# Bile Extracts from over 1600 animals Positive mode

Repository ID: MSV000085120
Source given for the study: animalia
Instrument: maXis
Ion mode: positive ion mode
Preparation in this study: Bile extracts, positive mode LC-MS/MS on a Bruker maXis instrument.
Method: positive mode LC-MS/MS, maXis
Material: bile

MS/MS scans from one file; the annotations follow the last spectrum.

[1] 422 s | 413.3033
- large [>20%]: 95.0876 / 107.0844 [C8H11+] / 109.1008 [C8H13+] / 121.1028 [C9H13+] / 135.1169 [C10H15+] / 149.0974 [C10H13O+] / 149.1313 [C11H17+] / 161.0945 [C11H13O+] / 161.1283 / 173.0949 [C12H13O+] / 175.1160 / 277.2157 [C18H29O2+] / 367.2951 / 413.3019 [precursor]
[2] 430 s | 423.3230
- large [>20%]: 119.0865 [C9H11+] / 121.1021 [C9H13+] / 131.0849 [C10H11+] / 133.1015 [C10H13+] / 145.1004 [C11H13+] / 147.1169 [C11H15+] / 157.1019 [C12H13+] / 159.1174 [C12H15+] / 173.1328 [C13H17+] / 175.1474 [C13H19+] / 185.1324 [C14H17+] / 187.1469 [C14H19+] / 199.1484 [C15H19+] / 201.1625 [C15H21+]
[3] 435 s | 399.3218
- large [>20%]: 105.0739 / 107.0880 / 119.0848 [C9H11+] / 135.1129 / 147.1173 [C11H15+] / 149.1322 [C11H17+] / 161.0991 / 161.1319 [C12H17+] / 173.0977 [C12H13O+] / 175.1120 [C12H15O+] / 245.2271 [C18H29+] / 325.2513 [C23H33O+ (C4H10O lost)] / 381.3120 [C27H41O+ (H2O lost)] / 399.3249 [precursor]
[4] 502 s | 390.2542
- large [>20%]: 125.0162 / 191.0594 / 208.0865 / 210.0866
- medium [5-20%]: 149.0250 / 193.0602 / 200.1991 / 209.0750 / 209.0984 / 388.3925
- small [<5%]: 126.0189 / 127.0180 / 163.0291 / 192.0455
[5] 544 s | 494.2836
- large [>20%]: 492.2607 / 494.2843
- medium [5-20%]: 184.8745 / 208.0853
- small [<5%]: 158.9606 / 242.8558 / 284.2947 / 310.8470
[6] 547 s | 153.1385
- large [>20%]: 153.1401 [precursor]
- medium [5-20%]: 111.0887 / 125.1065 [C7H13N2+ (C2H4 lost)]
- small [<5%]: 98.0869 / 138.1156

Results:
1 (413.3033): Composition C27H41O3+; not identified further. Likely class: Steroids and steroid derivatives. Confidence 1.00.
Ranked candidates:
- CC(CCCC(C)C1CCC2C3C=CC4=CC(=O)CCC4(C)C3CCC12C)C(=O)O as [M+H]+ (in silico) (0.13)
- 3beta-hydroxycholest-5-en-7-one-26-oate, CC(CCCC(C)C1CCC2C3C(=O)C=C4CC(O)CCC4(C)C3CCC12C)C(=O)O as [M+H-H2O]+ (0.12)
- not listed (0.75)
2 (423.3230): Composition C29H43O2+; not identified further.
3 (399.3218): Composition C27H43O2+; not identified further. Likely class: Steroids and steroid derivatives.
Ranked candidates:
- CC(CCCC(C)(C)O)C1CCC2C3CC=C4CC(=O)C=CC4(C)C3CCC12C as [M+H]+ (0.29)
- CC(C)C(O)CCC(C)C1CCC2C3C=CC4=CC(=O)CCC4(C)C3CCC12C as [M+H]+ (0.11)
- 9,10-seco-5,7,10(19),22-cholestatetraene-1,3-diol, C=C1C(=CC=C2CCCC3(C)C2CCC3C(C)C=CCC(C)C)CC(O)CC1O as [M+H]+ (0.06)
- C=C(C)CCCC(C)C1CCC2C3C(O)CC4=CC(=O)CCC4(C)C3CCC12C as [M+H]+ (0.03)
- 7alpha,24-dihydroxycholest-4-en-3-one, CC(C)C(O)CCC(C)C1CCC2C3C(O)CC4=CC(=O)CCC4(C)C3CCC12C as [M+H-H2O]+ (0.03)
- not listed (0.48)
4 (390.2542): No confident match or formula.
5 (494.2836): No confident match or formula.
6 (153.1385): Composition C9H17N2+; not identified further. Confidence 1.00.
